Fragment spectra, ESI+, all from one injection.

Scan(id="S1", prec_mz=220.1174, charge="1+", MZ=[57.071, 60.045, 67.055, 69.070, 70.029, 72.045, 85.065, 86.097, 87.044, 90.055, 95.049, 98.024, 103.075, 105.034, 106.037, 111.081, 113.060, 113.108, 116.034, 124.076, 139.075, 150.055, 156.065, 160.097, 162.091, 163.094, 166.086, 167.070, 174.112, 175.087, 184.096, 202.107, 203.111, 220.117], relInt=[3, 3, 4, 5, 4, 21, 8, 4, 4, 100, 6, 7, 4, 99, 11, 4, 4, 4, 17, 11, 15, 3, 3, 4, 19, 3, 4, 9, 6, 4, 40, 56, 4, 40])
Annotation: Fragments: 202.107 C9H16NO4+, 184.096 C9H14NO3+, 105.034 C7H5O+, 90.055 C3H8NO2+. Composition C9H18NO5+; not identified further. Confidence 1.00. Elutes at 2.2 min.

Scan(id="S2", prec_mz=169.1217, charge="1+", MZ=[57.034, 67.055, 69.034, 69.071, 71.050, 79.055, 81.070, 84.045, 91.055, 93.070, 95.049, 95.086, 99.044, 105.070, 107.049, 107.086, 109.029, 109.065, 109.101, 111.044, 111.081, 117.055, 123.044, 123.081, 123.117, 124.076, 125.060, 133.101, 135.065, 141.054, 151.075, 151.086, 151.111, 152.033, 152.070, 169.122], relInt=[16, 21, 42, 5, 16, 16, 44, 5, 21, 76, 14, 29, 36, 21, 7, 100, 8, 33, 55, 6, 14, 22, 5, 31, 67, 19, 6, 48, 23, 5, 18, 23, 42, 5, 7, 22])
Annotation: Peaks explained: 123.117 C9H15+, 107.086 C8H11+, 93.070 C7H9+. Composition C10H17O2+; not identified further. Confidence 1.00. Elutes at 2.2 min.

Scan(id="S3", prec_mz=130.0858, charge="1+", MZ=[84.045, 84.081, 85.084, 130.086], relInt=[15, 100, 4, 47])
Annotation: Assigned ions: 84.081 C5H10N+, 84.045 C4H6NO+. Composition C6H12NO2+; not identified further. Class: Carboxylic acids and derivatives. Possibly formed in the source. Confidence 1.00. Elutes at 2.2 min.

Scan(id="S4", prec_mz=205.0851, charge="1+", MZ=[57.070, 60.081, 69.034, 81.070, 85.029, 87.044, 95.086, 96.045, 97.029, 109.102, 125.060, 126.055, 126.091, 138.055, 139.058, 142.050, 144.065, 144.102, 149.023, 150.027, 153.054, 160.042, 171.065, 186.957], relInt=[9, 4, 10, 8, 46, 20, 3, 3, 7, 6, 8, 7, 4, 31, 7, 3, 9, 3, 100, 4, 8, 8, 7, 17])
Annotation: Fragments: 149.023 C8H5O3+, 87.044 C4H7O2+, 85.029 C4H5O2+, 81.070 C6H9+, 69.034 C4H5O+, 57.070 C4H9+. Composition C12H13O3+; not identified further. Confidence 0.96. Elutes at 2.3 min.
Possible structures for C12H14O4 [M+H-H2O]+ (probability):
- Monobutyl phthalate, CCCCOC(=O)c1ccccc1C(=O)O, p=0.26
- Diethyl phthalate, CCOC(=O)c1ccccc1C(=O)OCC, p=0.06
- none of these, p=0.68

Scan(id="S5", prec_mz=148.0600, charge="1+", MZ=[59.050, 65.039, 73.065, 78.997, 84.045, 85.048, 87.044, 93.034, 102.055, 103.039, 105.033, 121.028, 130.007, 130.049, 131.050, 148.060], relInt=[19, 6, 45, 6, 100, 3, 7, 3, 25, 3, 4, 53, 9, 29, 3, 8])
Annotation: Fragment formulas: 130.049 C5H8NO3+, 102.055 C4H8NO2+, 84.045 C4H6NO+, 73.065 C4H9O+. [M+H]+ of C5H9NO4: glutamic acid, NC(CCC(=O)O)C(=O)O. Class: Carboxylic acids and derivatives. Confidence 0.91. Elutes at 2.4 min.
Possible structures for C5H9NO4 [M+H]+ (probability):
- glutamic acid, NC(CCC(=O)O)C(=O)O, p=0.91
- none of these, p=0.09

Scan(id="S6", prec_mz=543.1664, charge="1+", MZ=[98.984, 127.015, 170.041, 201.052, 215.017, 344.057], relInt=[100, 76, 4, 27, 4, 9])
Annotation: Unknown. Elutes at 2.5 min.

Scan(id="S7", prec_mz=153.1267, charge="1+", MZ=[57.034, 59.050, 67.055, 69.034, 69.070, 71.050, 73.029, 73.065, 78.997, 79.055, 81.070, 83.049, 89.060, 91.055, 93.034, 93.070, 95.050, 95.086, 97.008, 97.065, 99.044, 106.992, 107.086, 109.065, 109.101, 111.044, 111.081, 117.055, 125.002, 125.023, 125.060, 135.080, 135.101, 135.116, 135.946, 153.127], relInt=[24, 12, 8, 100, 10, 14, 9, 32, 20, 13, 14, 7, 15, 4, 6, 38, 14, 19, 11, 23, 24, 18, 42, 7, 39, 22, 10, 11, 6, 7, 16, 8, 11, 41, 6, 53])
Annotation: Main product ions: 135.116 C10H15+, 109.101 C8H13+, 107.086 C8H11+, 69.034 C4H5O+. Composition C10H17O+; not identified further. Confidence 1.00. Elutes at 2.5 min.

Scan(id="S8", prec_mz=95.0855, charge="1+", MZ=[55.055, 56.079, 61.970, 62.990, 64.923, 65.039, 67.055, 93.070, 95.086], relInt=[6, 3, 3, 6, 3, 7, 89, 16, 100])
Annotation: Assigned ions: 67.055 C5H7+, 65.039 C5H5+, 55.055 C4H7+. Composition C7H11+; not identified further. Confidence 1.00. Elutes at 2.6 min.

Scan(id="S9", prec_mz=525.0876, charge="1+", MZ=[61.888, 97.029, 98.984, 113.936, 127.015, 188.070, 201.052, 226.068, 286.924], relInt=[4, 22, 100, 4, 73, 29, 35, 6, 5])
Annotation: Not annotated. Elutes at 2.8 min.

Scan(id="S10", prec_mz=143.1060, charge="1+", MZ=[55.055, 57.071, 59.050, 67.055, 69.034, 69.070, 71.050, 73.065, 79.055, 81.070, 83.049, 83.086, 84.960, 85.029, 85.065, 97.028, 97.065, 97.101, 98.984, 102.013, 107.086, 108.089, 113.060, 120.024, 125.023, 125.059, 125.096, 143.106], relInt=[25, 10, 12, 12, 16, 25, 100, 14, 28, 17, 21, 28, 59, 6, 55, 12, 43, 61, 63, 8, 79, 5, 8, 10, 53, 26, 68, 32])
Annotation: Main product ions: 125.096 C8H13O+, 107.086 C8H11+, 97.101 C7H13+, 71.050 C4H7O+. Ion C8H15O2+, likely [M+H]+ of C8H14O2; structure open. Confidence 0.86. Elutes at 2.8 min.

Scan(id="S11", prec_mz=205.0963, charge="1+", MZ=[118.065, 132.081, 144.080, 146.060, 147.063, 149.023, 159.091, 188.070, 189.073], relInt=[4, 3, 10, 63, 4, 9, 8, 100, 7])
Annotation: Neutral losses: H3N (ammonia) to 188.070, CH2O2 (formic acid (or H2O + CO)) to 159.091. Diagnostic: 159.091 tryptophan immonium. Putatively Tryptophan (C11H12N2O2, [M+H]+): NC(Cc1c[nH]c2ccccc12)C(=O)O The spectrum does not separate it from O=C(O)CNCc1c[nH]c2ccccc12. Compound class: Indoles and derivatives. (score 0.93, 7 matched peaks). Elutes at 2.8 min.

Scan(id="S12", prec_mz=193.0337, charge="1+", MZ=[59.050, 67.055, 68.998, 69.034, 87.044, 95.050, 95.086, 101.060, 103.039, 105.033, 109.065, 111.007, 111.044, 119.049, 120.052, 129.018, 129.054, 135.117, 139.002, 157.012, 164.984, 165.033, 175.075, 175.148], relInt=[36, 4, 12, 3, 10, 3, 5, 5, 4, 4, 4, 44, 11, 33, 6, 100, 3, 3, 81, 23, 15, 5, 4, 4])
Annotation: Fragments: 157.012 C6H5O5+, 129.018 C5H5O4+, 111.007 C5H3O3+, 59.050 C3H7O+. Ion C6H9O7+, likely [M+H]+ of C6H8O7; structure open. Confidence 0.96. Elutes at 2.9 min.
Possible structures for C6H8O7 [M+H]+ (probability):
- Citric acid, O=C(O)CC(O)(CC(=O)O)C(=O)O, p=0.48
- 2-(dioxiran-3-ylmethyl)-2-hydroxybutanedioic acid, O=C(O)CC(O)(CC1OO1)C(=O)O, p=0.06
- 2-[(3R)-3,5,5-trihydroxy-2-oxooxolan-3-yl]acetic acid, O=C(O)CC1(O)CC(O)(O)OC1=O, p=0.03
- none of these, p=0.43

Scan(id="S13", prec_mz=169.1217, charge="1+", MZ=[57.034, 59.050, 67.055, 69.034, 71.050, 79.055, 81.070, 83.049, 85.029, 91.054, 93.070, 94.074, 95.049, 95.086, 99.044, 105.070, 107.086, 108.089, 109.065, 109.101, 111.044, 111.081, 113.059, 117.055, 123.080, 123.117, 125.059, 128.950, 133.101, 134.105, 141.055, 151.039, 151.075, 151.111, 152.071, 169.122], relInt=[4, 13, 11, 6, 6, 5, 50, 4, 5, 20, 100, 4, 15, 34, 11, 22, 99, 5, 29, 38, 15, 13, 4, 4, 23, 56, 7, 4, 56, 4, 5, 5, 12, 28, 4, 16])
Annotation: Fragment formulas: 107.086 C8H11+, 93.070 C7H9+. Composition C10H17O2+; not identified further. Confidence 1.00. Elutes at 3.1 min.

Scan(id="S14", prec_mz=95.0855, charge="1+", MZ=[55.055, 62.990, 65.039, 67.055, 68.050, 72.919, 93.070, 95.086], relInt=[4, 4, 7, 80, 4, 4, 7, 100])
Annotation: Fragment formulas: 67.055 C5H7+, 65.039 C5H5+, 55.055 C4H7+. Composition C7H11+; not identified further. Confidence 1.00. Elutes at 3.1 min.

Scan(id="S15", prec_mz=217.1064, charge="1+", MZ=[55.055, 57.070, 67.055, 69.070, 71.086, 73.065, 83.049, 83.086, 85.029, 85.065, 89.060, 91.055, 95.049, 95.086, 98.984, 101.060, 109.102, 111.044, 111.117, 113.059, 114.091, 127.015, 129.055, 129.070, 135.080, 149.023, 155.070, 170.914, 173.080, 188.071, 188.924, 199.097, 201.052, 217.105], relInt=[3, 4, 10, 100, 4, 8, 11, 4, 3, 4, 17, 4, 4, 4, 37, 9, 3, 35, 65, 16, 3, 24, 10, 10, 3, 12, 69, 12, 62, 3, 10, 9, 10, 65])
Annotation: Peaks explained: 173.080 C8H13O4+, 155.070 C8H11O3+, 111.117 C8H15+, 111.044 C6H7O2+, 89.060 C4H9O2+, 69.070 C5H9+. Ion C10H17O5+, likely [M+H]+ of C10H16O5; structure open. Confidence 0.84. Elutes at 3.1 min.
Possible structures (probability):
- Lactone G (AA-DEG), O=C1CCCCC(=O)OCCOCCO1 as [M+H]+, p=0.30
- bis(2-hydroxyethyl) hexanedioate, O=C(CCCCC(=O)OCCO)OCCO as [M+H-H2O]+, p=0.10
- 6-[2-(2-hydroxyethoxy)ethoxy]-6-oxohexanoic acid, O=C(O)CCCCC(=O)OCCOCCO as [M+H-H2O]+, p=0.03
- none of these, p=0.57

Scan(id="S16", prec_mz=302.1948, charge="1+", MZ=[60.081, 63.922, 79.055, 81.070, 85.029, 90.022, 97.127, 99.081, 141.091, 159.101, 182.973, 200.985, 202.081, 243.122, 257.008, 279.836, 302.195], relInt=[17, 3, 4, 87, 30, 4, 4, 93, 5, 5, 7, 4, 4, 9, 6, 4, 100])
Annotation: Ion C15H28NO5+, likely [M+H]+ of C15H27NO5; structure open. Confidence 0.92. Elutes at 3.2 min.
Possible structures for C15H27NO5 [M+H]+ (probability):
- CC1CCCC(CC(=O)OC(CC(=O)[O-])C[N+](C)(C)C)O1 (in silico), p=0.12
- CCC1CCC(CC(=O)OC(CC(=O)[O-])C[N+](C)(C)C)O1 (in silico), p=0.03
- none of these, p=0.85

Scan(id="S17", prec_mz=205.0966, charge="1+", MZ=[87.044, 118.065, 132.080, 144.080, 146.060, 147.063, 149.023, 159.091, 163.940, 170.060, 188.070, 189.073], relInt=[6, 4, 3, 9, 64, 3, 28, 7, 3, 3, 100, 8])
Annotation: Losses: H3N (ammonia) to 188.070. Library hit: Tryptophan; C11H12N2O2; [M+H]+; C(c1c[nH]c2ccccc12)C(N)C(=O)O. Could also be O=C(O)CNCc1c[nH]c2ccccc12. Compound class: Organoheterocyclic compounds / Indoles and derivatives. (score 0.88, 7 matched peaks). Elutes at 3.4 min.

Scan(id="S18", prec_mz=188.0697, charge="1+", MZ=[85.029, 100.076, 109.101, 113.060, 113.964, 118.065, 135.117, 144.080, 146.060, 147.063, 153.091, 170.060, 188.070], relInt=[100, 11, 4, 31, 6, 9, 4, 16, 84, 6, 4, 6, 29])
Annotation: Fragment formulas: 146.060 C9H8NO+, 144.080 C10H10N+, 118.065 C8H8N+, 85.029 C4H5O2+. Composition C11H10NO2+; not identified further. Possibly formed in the source. Confidence 0.99. Elutes at 3.4 min.

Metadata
The study covers: Bacteria, Fungi
Mass spectrometer: Q Exactive Plus
Preparation in this study: Swabs preserved in 50% ethanol; HPLC-MS/MS on Q Exactive, XBridge BEH Shield RP18 column, water/acetonitrile with 0.1% formic acid, positive mode, HCD MS2; Compound Discoverer processing.
Run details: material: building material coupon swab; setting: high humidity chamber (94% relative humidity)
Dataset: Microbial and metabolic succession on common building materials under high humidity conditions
Keywords: metabolomics, built environment
Repository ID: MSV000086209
